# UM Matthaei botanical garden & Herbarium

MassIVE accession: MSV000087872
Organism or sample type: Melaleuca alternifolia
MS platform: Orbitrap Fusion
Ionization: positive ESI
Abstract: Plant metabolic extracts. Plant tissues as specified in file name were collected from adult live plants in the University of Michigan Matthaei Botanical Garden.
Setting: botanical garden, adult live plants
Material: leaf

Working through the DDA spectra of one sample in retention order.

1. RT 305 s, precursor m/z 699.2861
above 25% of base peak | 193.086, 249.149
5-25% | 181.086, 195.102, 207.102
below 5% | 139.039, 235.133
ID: C33H47O16+ fits the precursor and fragments; [M+H]+ of C33H46O16. Structure not assigned.

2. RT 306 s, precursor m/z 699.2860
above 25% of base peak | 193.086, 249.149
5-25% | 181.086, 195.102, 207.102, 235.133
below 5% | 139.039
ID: Best formula C33H46O16 as [M+H]+; not identified further.

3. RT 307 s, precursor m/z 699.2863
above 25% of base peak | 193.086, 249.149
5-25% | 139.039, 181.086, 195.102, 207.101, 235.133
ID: Formula C33H46O16 ([M+H]+), rings plus double bonds: 11. No structure assigned.

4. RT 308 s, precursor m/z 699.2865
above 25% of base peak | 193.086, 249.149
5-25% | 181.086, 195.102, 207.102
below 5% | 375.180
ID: Level 4: C33H46O16 | [M+H]+.

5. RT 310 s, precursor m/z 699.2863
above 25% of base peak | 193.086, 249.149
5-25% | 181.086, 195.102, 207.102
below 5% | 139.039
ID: Formula only (level 4): C33H46O16, [M+H]+.

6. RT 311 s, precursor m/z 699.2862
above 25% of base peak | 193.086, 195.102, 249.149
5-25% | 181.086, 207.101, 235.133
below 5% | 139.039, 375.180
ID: Ion C33H47O16+; neutral C33H46O16, RDBE 11; structure open.

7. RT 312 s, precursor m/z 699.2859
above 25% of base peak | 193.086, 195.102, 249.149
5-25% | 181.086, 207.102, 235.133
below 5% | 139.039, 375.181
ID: C33H47O16+ fits the precursor and fragments; [M+H]+ of C33H46O16. Structure not assigned.

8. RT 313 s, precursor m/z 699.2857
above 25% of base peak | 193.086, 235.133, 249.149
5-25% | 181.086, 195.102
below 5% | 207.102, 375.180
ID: C33H47O16+ fits the precursor and fragments; [M+H]+ of C33H46O16. Structure not assigned.

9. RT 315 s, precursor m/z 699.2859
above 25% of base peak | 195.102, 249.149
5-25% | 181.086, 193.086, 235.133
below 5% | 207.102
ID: Best formula C33H46O16 as [M+H]+; not identified further.

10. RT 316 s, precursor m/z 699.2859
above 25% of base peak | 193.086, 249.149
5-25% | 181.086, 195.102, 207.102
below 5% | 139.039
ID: Ion C33H47O16+; neutral C33H46O16, RDBE 11; structure open.

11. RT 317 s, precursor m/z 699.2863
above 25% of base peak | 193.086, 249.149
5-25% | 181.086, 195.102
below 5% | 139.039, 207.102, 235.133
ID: C33H47O16+ fits the precursor and fragments; [M+H]+ of C33H46O16. Structure not assigned.

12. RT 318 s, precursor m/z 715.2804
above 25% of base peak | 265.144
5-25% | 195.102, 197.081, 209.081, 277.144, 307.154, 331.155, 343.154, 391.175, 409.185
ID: Ion formula probably C33H47O17+.

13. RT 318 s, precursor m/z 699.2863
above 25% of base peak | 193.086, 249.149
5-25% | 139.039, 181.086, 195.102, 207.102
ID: Ion C33H47O16+; neutral C33H46O16, RDBE 11; structure open.

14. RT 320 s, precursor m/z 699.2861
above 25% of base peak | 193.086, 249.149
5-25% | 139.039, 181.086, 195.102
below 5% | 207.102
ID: Ion C33H47O16+; neutral C33H46O16, RDBE 11; structure open.

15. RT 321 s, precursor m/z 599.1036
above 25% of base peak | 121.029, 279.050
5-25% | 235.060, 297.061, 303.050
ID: The ion is C28H23O15+. Likely class: Flavonoids.

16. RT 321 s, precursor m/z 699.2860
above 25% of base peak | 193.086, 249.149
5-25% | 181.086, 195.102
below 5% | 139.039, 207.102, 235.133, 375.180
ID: Ion formula probably C33H47O16+. Another ion of the same compound would help confirm this.

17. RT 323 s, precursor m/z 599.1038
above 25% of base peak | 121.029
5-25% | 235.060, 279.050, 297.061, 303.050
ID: The ion is C28H23O15+. Likely class: Flavonoids.

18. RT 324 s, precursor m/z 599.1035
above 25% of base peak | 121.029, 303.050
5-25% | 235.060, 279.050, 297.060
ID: The ion is C28H23O15+. Likely class: Flavonoids.

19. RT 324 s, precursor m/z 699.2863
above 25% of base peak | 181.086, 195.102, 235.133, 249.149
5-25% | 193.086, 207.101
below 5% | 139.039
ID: Ion formula probably C33H47O16+. Another ion of the same compound would help confirm this.

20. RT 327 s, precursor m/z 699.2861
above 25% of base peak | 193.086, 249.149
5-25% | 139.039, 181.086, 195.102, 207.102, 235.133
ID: Ion formula probably C33H47O16+. Another ion of the same compound would help confirm this.

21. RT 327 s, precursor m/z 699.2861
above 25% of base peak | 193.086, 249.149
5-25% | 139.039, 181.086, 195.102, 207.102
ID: Ion formula probably C33H47O16+. Another ion of the same compound would help confirm this.

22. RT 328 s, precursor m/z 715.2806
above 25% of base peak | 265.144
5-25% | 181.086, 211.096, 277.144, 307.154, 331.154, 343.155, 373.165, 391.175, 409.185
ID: Ion formula probably C33H47O17+.

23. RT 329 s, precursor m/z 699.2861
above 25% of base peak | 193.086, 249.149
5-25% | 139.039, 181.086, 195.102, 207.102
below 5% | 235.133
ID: Ion formula probably C33H47O16+. Another ion of the same compound would help confirm this.

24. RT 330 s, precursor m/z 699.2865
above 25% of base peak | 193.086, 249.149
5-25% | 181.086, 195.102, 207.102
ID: Ion formula probably C33H47O16+. Another ion of the same compound would help confirm this.

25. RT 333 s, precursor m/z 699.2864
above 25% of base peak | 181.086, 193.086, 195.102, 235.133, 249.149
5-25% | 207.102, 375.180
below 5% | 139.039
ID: Ion C33H47O16+; neutral C33H46O16, RDBE 11; structure open.

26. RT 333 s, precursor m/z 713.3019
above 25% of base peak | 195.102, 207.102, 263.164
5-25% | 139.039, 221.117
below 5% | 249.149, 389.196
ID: Ion formula probably C34H49O16+.

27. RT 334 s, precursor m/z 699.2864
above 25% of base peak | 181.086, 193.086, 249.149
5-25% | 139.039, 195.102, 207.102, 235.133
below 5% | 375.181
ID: Ion formula probably C33H47O16+. Another ion of the same compound would help confirm this.

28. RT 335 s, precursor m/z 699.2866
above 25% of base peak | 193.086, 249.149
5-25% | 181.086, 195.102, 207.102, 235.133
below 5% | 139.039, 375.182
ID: Ion formula probably C33H47O16+. Another ion of the same compound would help confirm this.

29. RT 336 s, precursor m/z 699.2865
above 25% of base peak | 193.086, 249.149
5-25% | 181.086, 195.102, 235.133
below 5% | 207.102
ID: Ion formula probably C33H47O16+. Another ion of the same compound would help confirm this.

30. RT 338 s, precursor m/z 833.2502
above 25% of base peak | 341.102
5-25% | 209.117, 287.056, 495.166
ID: Likely formula C39H44O20 ([M+H]+, ion C39H45O20+).

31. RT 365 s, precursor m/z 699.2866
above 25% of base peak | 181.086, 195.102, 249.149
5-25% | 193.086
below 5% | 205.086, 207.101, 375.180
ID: Formula only (level 4): C33H46O16, [M+H]+.

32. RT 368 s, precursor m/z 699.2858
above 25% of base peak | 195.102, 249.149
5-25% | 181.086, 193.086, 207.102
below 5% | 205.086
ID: C33H47O16+ fits the precursor and fragments; [M+H]+ of C33H46O16. Structure not assigned.

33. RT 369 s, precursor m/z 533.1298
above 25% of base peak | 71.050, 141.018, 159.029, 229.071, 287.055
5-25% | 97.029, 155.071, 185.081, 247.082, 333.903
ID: Likely formula C25H24O13 ([M+H]+, ion C25H25O13+). Likely class: Flavonoids.
Ranked candidates for C25H24O13 [M+H]+: CCCC(=O)OC1C(Oc2c(-c3ccc(O)cc3)oc3cc(O)cc(O)c3c2=O)OC(C(=O)O)C(O)C1O (in silico), p=11%; not listed, p=89%

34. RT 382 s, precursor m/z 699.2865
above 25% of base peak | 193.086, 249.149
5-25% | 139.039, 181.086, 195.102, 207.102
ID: Best formula C33H46O16 as [M+H]+; not identified further.

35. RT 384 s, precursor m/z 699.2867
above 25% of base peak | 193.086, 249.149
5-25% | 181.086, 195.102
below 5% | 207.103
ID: Formula C33H46O16 ([M+H]+), rings plus double bonds: 11. No structure assigned.

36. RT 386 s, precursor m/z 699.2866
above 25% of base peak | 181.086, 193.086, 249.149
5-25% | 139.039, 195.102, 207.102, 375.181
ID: Ion C33H47O16+; neutral C33H46O16, RDBE 11; structure open.

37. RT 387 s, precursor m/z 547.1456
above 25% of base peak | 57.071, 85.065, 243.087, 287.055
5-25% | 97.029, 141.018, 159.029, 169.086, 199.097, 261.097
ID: Likely formula C26H26O13 ([M+H]+, ion C26H27O13+). Likely class: Flavonoids.

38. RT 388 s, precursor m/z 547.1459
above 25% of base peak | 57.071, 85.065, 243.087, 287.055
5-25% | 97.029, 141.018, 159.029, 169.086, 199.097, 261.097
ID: The ion is C26H27O13+. Likely class: Flavonoids.
